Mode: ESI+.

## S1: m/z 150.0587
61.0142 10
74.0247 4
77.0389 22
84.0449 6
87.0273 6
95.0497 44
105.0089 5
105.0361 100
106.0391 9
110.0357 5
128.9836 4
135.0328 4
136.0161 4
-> Composition C5H12NO2S+; not identified further. Retention time: 0.3 min.
Annotated peaks: 74.0247 = C2H4NO2+; 84.0449 = C4H6NO+; 87.0273 = C4H7S+; 105.0361 = C4H9OS+

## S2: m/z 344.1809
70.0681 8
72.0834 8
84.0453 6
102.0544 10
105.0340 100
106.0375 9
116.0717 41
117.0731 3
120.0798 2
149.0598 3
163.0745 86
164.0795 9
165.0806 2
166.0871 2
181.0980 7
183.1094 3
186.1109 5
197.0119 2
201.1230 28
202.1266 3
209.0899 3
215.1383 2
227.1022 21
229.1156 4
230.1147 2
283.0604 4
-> C15H26N3O6+; most likely C15H25N3O6 as [M+H]+. No structure assigned. Retention time: 0.6 min.
Possible structures for C15H25N3O6 [M+H]+ (probability): 48% Glu-Val-Pro, CC(C)C(NC(=O)C(N)CCC(=O)O)C(=O)N1CCCC1C(=O)O; 52% other
Annotated peaks: 84.0453 = C4H6NO+; 102.0544 = C4H8NO2+; 105.0340 = C7H5O+; 116.0717 = C5H10NO2+; 181.0980 = C9H13N2O2+; 201.1230 = C9H17N2O3+; 227.1022 = C10H15N2O4+

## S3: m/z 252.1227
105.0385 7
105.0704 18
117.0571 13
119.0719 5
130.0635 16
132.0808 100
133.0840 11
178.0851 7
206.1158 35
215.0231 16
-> C13H18NO4+; most likely C13H17NO4 as [M+H]+. No structure assigned. Likely class: Carboxylic acids and derivatives. Retention time: 2.2 min.
Possible structures for C13H17NO4 [M+H]+ (probability): 21% 2-[(2-ethoxy-2-oxoethyl)amino]-3-phenylpropanoic acid, CCOC(=O)CNC(Cc1ccccc1)C(=O)O; 79% other
Annotated peaks: 105.0704 = C8H9+; 132.0808 = C9H10N+; 178.0851 = C10H12NO2+

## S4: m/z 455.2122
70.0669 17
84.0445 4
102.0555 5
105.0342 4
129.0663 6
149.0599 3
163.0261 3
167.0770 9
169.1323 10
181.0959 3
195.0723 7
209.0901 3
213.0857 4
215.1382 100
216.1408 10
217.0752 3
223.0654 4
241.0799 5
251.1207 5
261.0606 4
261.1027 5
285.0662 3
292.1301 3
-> C20H31N4O8+; most likely C20H30N4O8 as [M+H]+. No structure assigned. Retention time: 2.3 min.
Possible structures for C20H30N4O8 [M+H]+ (probability): 22% CC(C)C(NC(=O)C1CCCN1C(=O)C(CCC(=O)O)NC(=O)C1CCC(=O)N1)C(=O)O (in silico); 78% other
Annotated peaks: 84.0445 = C4H6NO+; 102.0555 = C4H8NO2+; 129.0663 = C5H9N2O2+; 169.1323 = C9H17N2O+; 195.0723 = C4H11N4O5+; 215.1382 = C10H19N2O3+; 261.0606 = C10H13O8+

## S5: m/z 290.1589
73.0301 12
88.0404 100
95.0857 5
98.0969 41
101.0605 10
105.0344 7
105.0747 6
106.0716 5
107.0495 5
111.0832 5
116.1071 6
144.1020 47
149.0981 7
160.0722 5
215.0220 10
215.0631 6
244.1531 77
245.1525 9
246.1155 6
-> C13H24NO6+; most likely C13H23NO6 as [M+H]+. No structure assigned. Retention time: 2.9 min.
Annotated peaks: 88.0404 = C3H6NO2+; 95.0857 = C7H11+; 98.0969 = C6H12N+; 101.0605 = C5H9O2+; 105.0344 = C7H5O+; 107.0495 = C7H7O+; 116.1071 = C6H14NO+; 144.1020 = C7H14NO2+; 244.1531 = C12H22NO4+

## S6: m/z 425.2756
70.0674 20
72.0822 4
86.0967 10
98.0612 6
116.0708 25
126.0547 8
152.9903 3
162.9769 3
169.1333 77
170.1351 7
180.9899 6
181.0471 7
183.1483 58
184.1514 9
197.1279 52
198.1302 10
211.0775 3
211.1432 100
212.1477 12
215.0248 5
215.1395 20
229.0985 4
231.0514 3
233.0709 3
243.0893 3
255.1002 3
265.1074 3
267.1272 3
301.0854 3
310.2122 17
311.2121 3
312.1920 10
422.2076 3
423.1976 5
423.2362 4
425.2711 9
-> C21H37N4O5+; most likely C21H36N4O5 as [M+H]+. No structure assigned. Retention time: 3.2 min.
Possible structures for C21H36N4O5 [M+H]+ (probability): 14% CC(C)CC(N)C(=O)N1CCCC1C(=O)NC(C(=O)N1CCCC1C(=O)O)C(C)C (in silico); 4% CCC(C)C(N)C(=O)N1CCCC1C(=O)NC(C(=O)N1CCCC1C(=O)O)C(C)C (in silico); 82% other
Annotated peaks: 72.0822 = C4H10N+; 86.0967 = C5H12N+; 98.0612 = C5H8NO+; 116.0708 = C5H10NO2+; 126.0547 = C6H8NO2+; 169.1333 = C9H17N2O+; 183.1483 = C10H19N2O+; 197.1279 = C10H17N2O2+; 211.1432 = C11H19N2O2+; 215.1395 = C10H19N2O3+; 310.2122 = C16H28N3O3+; 312.1920 = C15H26N3O4+

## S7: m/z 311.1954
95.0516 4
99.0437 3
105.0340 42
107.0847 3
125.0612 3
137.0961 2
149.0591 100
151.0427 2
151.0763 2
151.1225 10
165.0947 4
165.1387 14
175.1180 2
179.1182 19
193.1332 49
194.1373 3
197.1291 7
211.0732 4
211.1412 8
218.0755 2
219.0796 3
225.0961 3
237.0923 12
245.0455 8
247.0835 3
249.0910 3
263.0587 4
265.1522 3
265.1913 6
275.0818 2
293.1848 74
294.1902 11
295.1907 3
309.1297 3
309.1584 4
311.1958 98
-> C16H27N2O4+; most likely C16H26N2O4 as [M+H]+. No structure assigned. Retention time: 3.3 min.
Annotated peaks: 105.0340 = C7H5O+; 149.0591 = C9H9O2+; 151.1225 = C9H15N2+; 165.1387 = C10H17N2+; 179.1182 = C10H15N2O+; 193.1332 = C11H17N2O+; 197.1291 = C10H17N2O2+; 211.0732 = C9H11N2O4+; 265.1913 = C15H25N2O2+; 293.1848 = C16H25N2O3+; 311.1958 = C16H27N2O4+ (precursor)

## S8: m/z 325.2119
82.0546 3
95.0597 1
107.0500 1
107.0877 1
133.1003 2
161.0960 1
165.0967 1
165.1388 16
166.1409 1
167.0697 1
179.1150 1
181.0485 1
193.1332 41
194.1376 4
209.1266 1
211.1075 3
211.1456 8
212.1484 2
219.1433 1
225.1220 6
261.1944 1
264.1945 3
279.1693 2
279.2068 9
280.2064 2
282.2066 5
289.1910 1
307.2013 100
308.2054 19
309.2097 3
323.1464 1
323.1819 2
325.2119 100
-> C17H29N2O4+; most likely C17H28N2O4 as [M+H]+. No structure assigned. Retention time: 3.6 min.
Annotated peaks: 165.1388 = C10H17N2+; 193.1332 = C11H17N2O+; 211.1456 = C11H19N2O2+; 225.1220 = C11H17N2O3+; 279.2068 = C16H27N2O2+; 282.2066 = C16H28NO3+; 307.2013 = C17H27N2O3+; 325.2119 = C17H29N2O4+ (precursor)

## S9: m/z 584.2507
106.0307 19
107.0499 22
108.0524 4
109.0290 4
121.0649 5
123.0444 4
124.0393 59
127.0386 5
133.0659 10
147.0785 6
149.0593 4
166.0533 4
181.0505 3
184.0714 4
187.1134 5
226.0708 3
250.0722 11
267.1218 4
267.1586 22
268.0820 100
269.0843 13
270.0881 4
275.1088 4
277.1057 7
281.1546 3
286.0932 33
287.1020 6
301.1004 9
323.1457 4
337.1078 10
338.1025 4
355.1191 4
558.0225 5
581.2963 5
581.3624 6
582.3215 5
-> C31H38NO10+; most likely C31H37NO10 as [M+H]+. No structure assigned. Retention time: 3.9 min.
Possible structures for C31H37NO10 [M+H]+ (probability): 20% O=C(OCC1OC(OC(CCc2ccc(O)cc2)CC(O)CCc2ccc(O)cc2)C(O)C(O)C1O)c1cccnc1 (in silico); 80% other
Annotated peaks: 107.0499 = C7H7O+; 121.0649 = C8H9O+; 124.0393 = C6H6NO2+; 127.0386 = C6H7O3+; 133.0659 = C9H9O+; 149.0593 = C9H9O2+; 187.1134 = C13H15O+; 250.0722 = C12H12NO5+; 267.1218 = C14H19O5+; 267.1586 = C15H23O4+; 268.0820 = C12H14NO6+; 275.1088 = C19H15O2+; 277.1057 = C15H17O5+; 286.0932 = C12H16NO7+; 301.1004 = C24H13+; 337.1078 = C20H17O5+; 338.1025 = C19H16NO5+

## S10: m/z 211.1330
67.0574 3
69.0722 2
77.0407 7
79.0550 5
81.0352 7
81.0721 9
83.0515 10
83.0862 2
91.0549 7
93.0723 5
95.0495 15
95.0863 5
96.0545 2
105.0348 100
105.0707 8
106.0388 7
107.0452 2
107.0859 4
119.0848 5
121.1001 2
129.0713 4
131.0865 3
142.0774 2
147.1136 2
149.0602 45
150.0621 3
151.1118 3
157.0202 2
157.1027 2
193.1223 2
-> Composition C12H19O3+; not identified further. Retention time: 5.0 min.
Annotated peaks: 79.0550 = C6H7+; 91.0549 = C7H7+; 95.0495 = C6H7O+; 95.0863 = C7H11+; 105.0348 = C7H5O+; 105.0707 = C8H9+; 119.0848 = C9H11+; 149.0602 = C9H9O2+

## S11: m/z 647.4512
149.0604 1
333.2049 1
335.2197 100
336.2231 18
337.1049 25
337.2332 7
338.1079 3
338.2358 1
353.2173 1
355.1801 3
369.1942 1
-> Composition C36H64NaO8+; not identified further. Retention time: 5.9 min.
Annotated peaks: 337.2332 = C18H34NaO4+

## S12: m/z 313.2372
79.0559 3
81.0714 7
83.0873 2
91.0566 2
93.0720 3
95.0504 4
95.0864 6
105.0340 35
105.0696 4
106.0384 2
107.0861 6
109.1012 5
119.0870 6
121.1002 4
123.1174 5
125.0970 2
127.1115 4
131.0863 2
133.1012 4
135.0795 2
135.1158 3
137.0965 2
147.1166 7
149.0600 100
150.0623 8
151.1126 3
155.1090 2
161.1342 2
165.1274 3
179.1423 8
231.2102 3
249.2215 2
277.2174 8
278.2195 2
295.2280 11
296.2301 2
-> C18H33O4+; most likely C18H32O4 as [M+H]+. No structure assigned. Retention time: 5.9 min.
Annotated peaks: 81.0714 = C6H9+; 95.0864 = C7H11+; 105.0340 = C7H5O+; 105.0696 = C8H9+; 107.0861 = C8H11+; 109.1012 = C8H13+; 119.0870 = C9H11+; 121.1002 = C9H13+; 123.1174 = C9H15+; 127.1115 = C8H15O+; 133.1012 = C10H13+; 147.1166 = C11H15+; 149.0600 = C9H9O2+; 179.1423 = C12H19O+; 277.2174 = C18H29O2+; 295.2280 = C18H31O3+

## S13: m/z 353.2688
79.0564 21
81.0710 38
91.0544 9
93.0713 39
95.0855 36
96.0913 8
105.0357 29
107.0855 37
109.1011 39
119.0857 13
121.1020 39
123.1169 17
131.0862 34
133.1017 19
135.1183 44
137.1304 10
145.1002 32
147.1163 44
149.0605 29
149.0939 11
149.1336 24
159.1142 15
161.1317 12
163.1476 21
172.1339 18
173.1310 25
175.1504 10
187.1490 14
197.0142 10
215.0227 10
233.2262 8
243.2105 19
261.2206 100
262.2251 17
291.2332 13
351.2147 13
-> C21H37O4+; most likely C21H36O4 as [M+H]+. No structure assigned. Retention time: 6.1 min.
Annotated peaks: 81.0710 = C6H9+; 91.0544 = C7H7+; 93.0713 = C7H9+; 95.0855 = C7H11+; 107.0855 = C8H11+; 109.1011 = C8H13+; 119.0857 = C9H11+; 121.1020 = C9H13+; 123.1169 = C9H15+; 131.0862 = C10H11+; 133.1017 = C10H13+; 135.1183 = C10H15+; 145.1002 = C11H13+; 147.1163 = C11H15+; 149.0605 = C9H9O2+; 149.1336 = C11H17+; 161.1317 = C12H17+; 163.1476 = C12H19+; 187.1490 = C14H19+; 233.2262 = C17H29+; 243.2105 = C18H27+; 261.2206 = C18H29O+; 291.2332 = C19H31O2+

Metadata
Species: Homo sapiens
Acquired on: maXis
Preparation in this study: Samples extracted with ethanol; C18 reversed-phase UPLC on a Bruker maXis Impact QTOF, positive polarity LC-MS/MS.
Clinical group: healthy late preterm infant
Method: C18 RP-UPLC maXis Impact positive mode
Material: oral cavity swab
Repository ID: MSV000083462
